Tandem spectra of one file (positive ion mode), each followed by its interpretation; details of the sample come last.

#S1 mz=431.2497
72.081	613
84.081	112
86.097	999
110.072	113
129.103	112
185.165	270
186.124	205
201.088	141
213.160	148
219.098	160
Ion C19H35N4O7+, likely [M+H]+ of C19H34N4O7; structure open. Estimated probability 0.96. RT 64 s.
Peak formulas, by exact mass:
72.081 = C4H10N+
84.081 = C5H10N+
86.097 = C5H12N+
110.072 = C5H8N3+
129.103 = C6H13N2O+
185.165 = C10H21N2O+
186.124 = C8H16N3O2+
201.088 = C8H13N2O4+
213.160 = C11H21N2O2+
219.098 = C8H15N2O5+

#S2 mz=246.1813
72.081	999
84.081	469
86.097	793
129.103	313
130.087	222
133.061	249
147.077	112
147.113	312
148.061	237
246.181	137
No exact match. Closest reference: Lysyl-Isoleucine, CCC(C)C(NC(=O)C(N)CCCCN)C(=O)O ([M+H]+ 260.1969), shifted by -14.0157 (-CH2). 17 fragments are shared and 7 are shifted. Likely C11H23N3O3, observed as [M+H]+. The link is tentative. RT 19 s.
Peak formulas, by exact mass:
72.081 = C4H10N+
84.081 = C5H10N+
86.097 = C5H12N+
129.103 = C6H13N2O+
130.087 = C6H12NO2+
133.061 = C4H9N2O3+
147.077 = C5H11N2O3+ (C6H13N lost)
147.113 = C6H15N2O2+ (C5H9NO lost)
246.181 = precursor

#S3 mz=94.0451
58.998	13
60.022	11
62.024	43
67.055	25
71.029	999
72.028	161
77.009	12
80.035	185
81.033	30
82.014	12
No confident match or formula. RT 72 s.

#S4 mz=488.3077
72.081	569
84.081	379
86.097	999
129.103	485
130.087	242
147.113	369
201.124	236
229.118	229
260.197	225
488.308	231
Level 3: related to the [M+H]+ ion of leucylvalyllysine, CC(C)CC(N)C(=O)NC(C(=O)NC(CCCCN)C(=O)O)C(C)C, with +C5H7NO3 (+129.0426 Da). (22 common, 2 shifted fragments) That gives C22H41N5O7 ([M+H]+). The link is tentative. RT 41 s.
Peak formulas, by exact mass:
72.081 = C4H10N+
84.081 = C5H10N+
86.097 = C5H12N+
129.103 = C6H13N2O+
130.087 = C6H12NO2+
147.113 = C6H15N2O2+
201.124 = C9H17N2O3+
260.197 = C12H26N3O3+
488.308 = precursor

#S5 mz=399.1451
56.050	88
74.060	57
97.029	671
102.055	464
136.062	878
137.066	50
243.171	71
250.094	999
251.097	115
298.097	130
Level 2: S-adenosyl-L-methionine | C15H22N6O5S | [M+H]+ | OC1C(C[S+](C)CCC(N)C(=O)[O-])OC(n2cnc3c(N)ncnc32)C1O A positional isomer or stereoisomer could give the same spectrum. RT 18 s.
Peak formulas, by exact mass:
56.050 = C3H6N+
74.060 = C3H8NO+
97.029 = C5H5O2+
102.055 = C4H8NO2+
136.062 = C5H6N5+ protonated adenine
250.094 = C10H12N5O3+ (piece *CC1OC(n2cnc3c(N)ncnc32)C(O)C1O)
298.097 = C11H16N5O3S+

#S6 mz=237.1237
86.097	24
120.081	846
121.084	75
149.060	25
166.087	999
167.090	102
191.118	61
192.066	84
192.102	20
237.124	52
Ion C12H17N2O3+, likely [M+H]+ of C12H16N2O3; structure open. Estimated probability 0.99. RT 59 s.
Candidates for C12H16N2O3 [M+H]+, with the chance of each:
Ala-phe, CC(N)C(=O)NC(Cc1ccccc1)C(=O)O: 30%
not listed: 70%
Peak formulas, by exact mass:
120.081 = C8H10N+
166.087 = C9H12NO2+ (C3H5NO lost)
191.118 = C11H15N2O+ (CH2O2 lost)
192.066 = C10H10NO3+ (C2H7N lost)
237.124 = precursor

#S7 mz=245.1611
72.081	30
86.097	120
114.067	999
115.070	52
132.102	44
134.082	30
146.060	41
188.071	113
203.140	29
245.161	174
Ion C10H21N4O3+, likely [M+H]+ of C10H20N4O3; structure open. Estimated probability 0.96. RT 62 s.
Candidates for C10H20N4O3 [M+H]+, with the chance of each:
CCC(C)C(NC(=O)CN(C)C(=N)N)C(=O)O: 11%
CC(C)CC(NC(=O)CN(C)C(=N)N)C(=O)O: 10%
not listed: 79%
Peak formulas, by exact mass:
86.097 = C5H12N+
114.067 = C4H8N3O+
132.102 = C6H14NO2+
245.161 = precursor

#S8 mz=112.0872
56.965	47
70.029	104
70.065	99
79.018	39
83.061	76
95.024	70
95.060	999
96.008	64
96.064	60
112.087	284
Ion formula C5H10N3+; adduct and structure open. May be an in-source fragment. Estimated probability 1.00. RT 16 s.
Peak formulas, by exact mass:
70.065 = C4H8N+ (CH2N2 lost)
83.061 = C4H7N2+ (CH3N lost)
95.060 = C5H7N2+ (NH3 lost)
112.087 = precursor

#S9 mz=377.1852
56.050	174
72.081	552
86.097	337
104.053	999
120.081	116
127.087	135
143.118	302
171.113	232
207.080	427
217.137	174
Ion C15H29N4O5S+, likely [M+H]+ of C15H28N4O5S; structure open. Class: Polypeptides. Estimated probability 0.98. RT 46 s.
Candidates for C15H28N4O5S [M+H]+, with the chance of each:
CSCCC(NC(=O)C(C)NC(=O)C(N)C(C)C)C(=O)NCC(=O)O (in silico): 10%
not listed: 90%
Peak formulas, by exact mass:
56.050 = C3H6N+
72.081 = C4H10N+
86.097 = C5H12N+
104.053 = C4H10NS+
120.081 = C8H10N+
127.087 = C6H11N2O+
143.118 = C7H15N2O+
171.113 = C8H15N2O2+
217.137 = C10H21N2OS+

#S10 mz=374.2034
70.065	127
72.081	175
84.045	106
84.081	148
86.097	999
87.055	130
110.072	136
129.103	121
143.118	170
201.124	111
Ion C15H28N5O6+, likely [M+H]+ of C15H27N5O6; structure open. Class: Polypeptides. Estimated probability 0.95. RT 39 s.
Peak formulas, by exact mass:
70.065 = C4H8N+
72.081 = C4H10N+
84.045 = C4H6NO+
84.081 = C5H10N+
86.097 = C5H12N+
87.055 = C3H7N2O+
110.072 = C5H8N3+
129.103 = C6H13N2O+
143.118 = C7H15N2O+
201.124 = C9H17N2O3+

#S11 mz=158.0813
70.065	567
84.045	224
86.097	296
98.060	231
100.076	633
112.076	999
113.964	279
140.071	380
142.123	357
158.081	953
Ion C7H12NO3+, likely [M+H]+ of C7H11NO3; structure open. Estimated probability 0.88. RT 36 s.
Candidates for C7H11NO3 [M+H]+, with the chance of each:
N-acetylproline, CC(=O)N1CCCC1C(=O)O: 19%
not listed: 81%
Peak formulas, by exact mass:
70.065 = C4H8N+ (C3H4O3 lost)
84.045 = C4H6NO+ (C3H6O2 lost)
86.097 = C5H12N+ (C2O3 lost)
98.060 = C5H8NO+ (C2H4O2 lost)
100.076 = C5H10NO+ (C2H2O2 lost)
112.076 = C6H10NO+ (CH2O2 lost)
140.071 = C7H10NO2+ (H2O lost)
158.081 = precursor

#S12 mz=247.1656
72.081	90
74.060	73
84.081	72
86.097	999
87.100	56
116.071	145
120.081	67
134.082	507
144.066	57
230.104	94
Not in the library, but it fragments like Leu-Glu (CC(C)CC(N)C(=O)NC(CCC(=O)O)C(=O)O) offset by -13.9793 = +H2 -O. 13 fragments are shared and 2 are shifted. So [M+H]+ of C11H22N2O4. Likely change: a carbonyl reduced to CH2. The link is tentative. RT 57 s.
Peak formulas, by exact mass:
72.081 = C4H10N+
84.081 = C5H10N+
86.097 = C5H12N+
116.071 = C5H10NO2+
134.082 = C5H12NO3+

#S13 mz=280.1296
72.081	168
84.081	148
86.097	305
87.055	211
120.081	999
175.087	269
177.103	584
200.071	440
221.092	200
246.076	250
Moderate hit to asparaginyl-phenylalanine, NC(=O)CC(N)C(=O)NC(Cc1ccccc1)C(=O)O; C13H17N3O4 as [M+H]+. The formula is firmer than the structure. RT 56 s.
Peak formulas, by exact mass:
72.081 = C4H10N+
84.081 = C5H10N+
86.097 = C5H12N+
87.055 = C3H7N2O+
120.081 = C8H10N+
175.087 = C10H11N2O+
177.103 = C10H13N2O+
200.071 = C12H10NO2+ (CH8N2O2 lost)
221.092 = C11H13N2O3+ (C2H5NO lost)

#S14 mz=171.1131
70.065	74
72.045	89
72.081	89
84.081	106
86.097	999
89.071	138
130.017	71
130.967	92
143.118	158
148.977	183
Ion formula C8H15N2O2+; adduct and structure open. Estimated probability 1.00. RT 40 s.
Candidates, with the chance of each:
Gly-Ile, CCC(C)C(NC(=O)CN)C(=O)O as [M+H-H2O]+: 12%
3-(2-methylpropyl)piperazine-2,5-dione, CC(C)CC1NC(=O)CNC1=O as [M+H]+: 8%
2-methyl-5-propan-2-yl-2,5-dihydropyrazine-3,6-diol, CC1N=C(O)C(C(C)C)N=C1O as [M+H]+: 4%
CCC(C)C1NC(=O)CNC1=O as [M+H]+: 4%
not listed: 72%
Peak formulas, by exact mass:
70.065 = C4H8N+
72.045 = C3H6NO+ (C5H9NO lost)
72.081 = C4H10N+ (C4H5NO2 lost)
84.081 = C5H10N+ (C3H5NO2 lost)
86.097 = C5H12N+ (C3H3NO2 lost)
89.071 = C3H9N2O+ (C5H6O lost)
143.118 = C7H15N2O+ (CO lost)

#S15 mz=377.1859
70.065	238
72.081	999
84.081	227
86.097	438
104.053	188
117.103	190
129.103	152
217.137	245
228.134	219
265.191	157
Ion C15H29N4O5S+, likely [M+H]+ of C15H28N4O5S; structure open. Estimated probability 0.95. RT 72 s.
Peak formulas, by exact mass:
70.065 = C4H8N+
72.081 = C4H10N+
84.081 = C5H10N+
86.097 = C5H12N+
104.053 = C4H10NS+
117.103 = C5H13N2O+
129.103 = C6H13N2O+
217.137 = C10H21N2OS+
228.134 = C10H18N3O3+

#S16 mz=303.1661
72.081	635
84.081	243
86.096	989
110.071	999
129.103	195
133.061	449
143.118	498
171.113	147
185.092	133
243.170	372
Ion C12H23N4O5+, likely [M+H]+ of C12H22N4O5; structure open. Estimated probability 0.95. RT 25 s.
Peak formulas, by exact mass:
72.081 = C4H10N+
84.081 = C5H10N+
86.096 = C5H12N+
110.071 = C5H8N3+
129.103 = C6H13N2O+
133.061 = C4H9N2O3+
143.118 = C7H15N2O+
171.113 = C8H15N2O2+
185.092 = C8H13N2O3+

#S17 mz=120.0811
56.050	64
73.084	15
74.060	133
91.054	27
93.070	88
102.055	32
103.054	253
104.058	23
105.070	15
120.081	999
Ion formula C8H10N+; adduct and structure open. Estimated probability 1.00. RT 39 s.
Peak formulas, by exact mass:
56.050 = C3H6N+ (C5H4 lost)
91.054 = C7H7+ (CH3N lost)
93.070 = C7H9+ (HCN lost)
103.054 = C8H7+ (NH3 lost)
120.081 = precursor

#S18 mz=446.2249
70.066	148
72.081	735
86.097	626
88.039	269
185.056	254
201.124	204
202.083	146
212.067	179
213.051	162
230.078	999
Ion C18H32N5O8+, likely [M+H]+ of C18H31N5O8; structure open. Estimated probability 0.98. RT 63 s.
Peak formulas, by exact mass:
70.066 = C4H8N+
72.081 = C4H10N+
86.097 = C5H12N+
88.039 = C3H6NO2+
185.056 = C7H9N2O4+
201.124 = C9H17N2O3+
202.083 = C7H12N3O4+
212.067 = C8H10N3O4+
213.051 = C8H9N2O5+
230.078 = C8H12N3O5+

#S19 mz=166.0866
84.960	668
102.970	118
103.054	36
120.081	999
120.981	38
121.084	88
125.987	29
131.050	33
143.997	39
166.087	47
Ion C9H12NO2+, likely [M+H]+ of C9H11NO2; structure open. Estimated probability 0.98. RT 57 s.
Candidates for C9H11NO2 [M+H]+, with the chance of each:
Phenylalanine, NC(Cc1ccccc1)C(=O)O: 42%
not listed: 58%
Peak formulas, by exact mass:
120.081 = C8H10N+ (CH2O2 lost)
166.087 = precursor

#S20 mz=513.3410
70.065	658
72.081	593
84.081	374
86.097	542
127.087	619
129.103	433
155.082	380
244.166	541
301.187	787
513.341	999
Ion C24H45N6O6+, likely [M+H]+ of C24H44N6O6; structure open. Estimated probability 0.95. RT 40 s.
Peak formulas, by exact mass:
70.065 = C4H8N+
72.081 = C4H10N+
84.081 = C5H10N+
86.097 = C5H12N+
127.087 = C6H11N2O+
129.103 = C6H13N2O+
155.082 = C7H11N2O2+
244.166 = C11H22N3O3+
301.187 = C13H25N4O4+
513.341 = precursor

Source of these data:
Organism or sample type: Mus musculus
MS platform: Q-Exactive
Sample: material: feces; genotype: Apoe knockout
Dataset: ApoEKO IHC mousegut
